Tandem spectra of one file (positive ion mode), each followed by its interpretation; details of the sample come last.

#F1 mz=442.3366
57.0339:7 (C3H5O+)
59.0496:100 (C3H7O+)
117.0908:44 (C6H13O2+)
175.1331:10 (C9H19O3+)
232.9271:8
ID: PPG (7), CC(O)COC(C)COC(C)COC(C)COC(C)COC(C)COC(C)CO or a close isomer (C21H44O8, [M+NH4]+). Class: Organooxygen compounds. Confidence 0.96. Eluted at 134 s.
Chance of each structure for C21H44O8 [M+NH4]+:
  PPG (7), CC(O)COC(C)COC(C)COC(C)COC(C)COC(C)COC(C)CO 42%
  CC(O)COCC(C)OCC(C)OCC(C)OCC(C)OCC(C)OCC(C)O 3%
  other 55%

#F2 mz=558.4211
59.0496:100 (C3H7O+)
72.9252:3
80.0785:3
116.1177:3
117.0911:35 (C6H13O2+)
136.8818:3
175.1326:12 (C9H19O3+)
237.9716:3
247.7549:3
473.5015:4
ID: PPG (9), CC(O)COC(C)COC(C)COC(C)COC(C)COC(C)COC(C)COC(C)COC(C)CO or a close isomer (C27H56O10, [M+NH4]+). Class: Organooxygen compounds. Confidence 0.92. Eluted at 139 s.
Chance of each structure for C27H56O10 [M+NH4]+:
  PPG (9), CC(O)COC(C)COC(C)COC(C)COC(C)COC(C)COC(C)COC(C)COC(C)CO 48%
  other 52%

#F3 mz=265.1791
57.0703:59 (C4H9+)
149.0232:23
191.1068:5 (C12H15O2+)
209.1183:5 (C12H17O3+)
219.1737:6 (C15H23O+)
232.9641:4
265.1793:100 (C16H25O3+ (precursor))
ID: Ion C16H25O3+, likely [M+H]+ of C16H24O3; structure open. Confidence 0.99. Eluted at 146 s.
Chance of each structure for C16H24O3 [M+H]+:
  2-(3,5-ditert-butyl-4-hydroxyphenyl)acetic acid, CC(C)(C)c1cc(CC(=O)O)cc(C(C)(C)C)c1O 7%
  1-(3,5-ditert-butyl-4-hydroxyphenyl)-2-hydroxyethanone, CC(C)(C)c1cc(C(=O)CO)cc(C(C)(C)C)c1O (in silico) 5%
  other 88%

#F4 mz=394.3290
90.9765:4
91.9508:3
227.2012:15 (C14H27O2+)
394.3287:100 (C22H45NNaO3+ (precursor))
ID: Composition C22H45NNaO3+; not identified further. This ion alone may not settle the call. Confidence 0.96. Eluted at 155 s.

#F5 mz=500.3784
57.0340:6 (C3H5O+)
59.0496:100 (C3H7O+)
68.0866:5
97.9176:5
115.0755:6 (C6H11O2+)
117.0910:43 (C6H13O2+)
137.1367:6
175.1327:11 (C9H19O3+)
320.8847:6
ID: PPG (8), CC(O)COC(C)COC(C)COC(C)COC(C)COC(C)COC(C)COC(C)CO or a close isomer (C24H50O9, [M+NH4]+). Class: Organooxygen compounds. Confidence 0.97. Eluted at 137 s.
Chance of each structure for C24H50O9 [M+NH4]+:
  PPG (8), CC(O)COC(C)COC(C)COC(C)COC(C)COC(C)COC(C)COC(C)CO 36%
  CC(O)COC(C)COC(C)COC(C)COCC(C)OCC(C)OCC(C)OCC(C)O 6%
  other 58%

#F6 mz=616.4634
53.0753:4
57.0339:7 (C3H5O+)
59.0496:100 (C3H7O+)
104.1155:6
117.0910:47 (C6H13O2+)
175.1318:11
409.7726:6
471.4578:5
ID: PPG (10), CC(O)COC(C)COC(C)COC(C)COC(C)COC(C)COC(C)COC(C)COC(C)COC(C)CO or a close isomer (C30H62O11, [M+NH4]+). Class: Organooxygen compounds. Confidence 0.98. Eluted at 143 s.
Chance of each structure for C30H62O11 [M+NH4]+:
  PPG (10), CC(O)COC(C)COC(C)COC(C)COC(C)COC(C)COC(C)COC(C)COC(C)COC(C)CO 40%
  CC(O)COC(C)COC(C)COC(C)COC(C)COCC(C)OCC(C)OCC(C)OCC(C)OCC(C)O 6%
  other 54%

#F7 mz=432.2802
87.0441:9 (C4H7O2+)
89.0597:100 (C4H9O2+)
90.0636:2
133.0860:69 (C6H13O3+)
159.8504:2
177.1115:19 (C8H17O4+)
221.1403:3
262.9782:3
377.2009:2
415.2561:18
ID: Nonaethylene glycol, OCCOCCOCCOCCOCCOCCOCCOCCOCCO or a close isomer (C18H38O10, [M+NH4]+). Class: Organooxygen compounds. Confidence 0.94. Eluted at 115 s.
Chance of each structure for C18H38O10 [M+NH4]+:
  Nonaethylene glycol, OCCOCCOCCOCCOCCOCCOCCOCCOCCO 44%
  other 56%

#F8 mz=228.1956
55.0548:13 (C4H7+)
67.0546:23 (C5H7+)
69.0702:16 (C5H9+)
81.0700:42 (C6H9+)
83.0856:30 (C6H11+)
93.0698:6 (C7H9+)
95.0856:100 (C7H11+)
97.0649:7 (C6H9O+)
97.1013:23 (C7H13+)
109.1011:56 (C8H13+)
111.0805:5 (C7H11O+)
116.9517:19
117.9597:6
118.9676:23
119.0855:17 (C9H11+)
119.9752:79
123.1164:4 (C9H15+)
128.9507:6
133.1013:13 (C10H13+)
134.9621:22
137.0960:6
141.9838:15
142.9915:7
145.9545:7
147.1165:6 (C11H15+)
151.1483:7 (C11H19+)
163.9406:19
163.9650:82
175.1482:51 (C13H19+)
181.9505:15
181.9759:13
186.9805:6
193.1590:24 (C13H21O+)
205.0047:5
211.1692:6 (C13H23O2+)
212.0647:6
ID: Composition C13H26NO2+; not identified further. Confidence 0.99. Eluted at 138 s.

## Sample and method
Organism or sample type: Rattus norvegicus
Acquired on: maXis
This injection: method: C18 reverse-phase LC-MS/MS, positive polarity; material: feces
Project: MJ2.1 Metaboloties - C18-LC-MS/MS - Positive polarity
Tags: MJ2.1 metabolites
Accession: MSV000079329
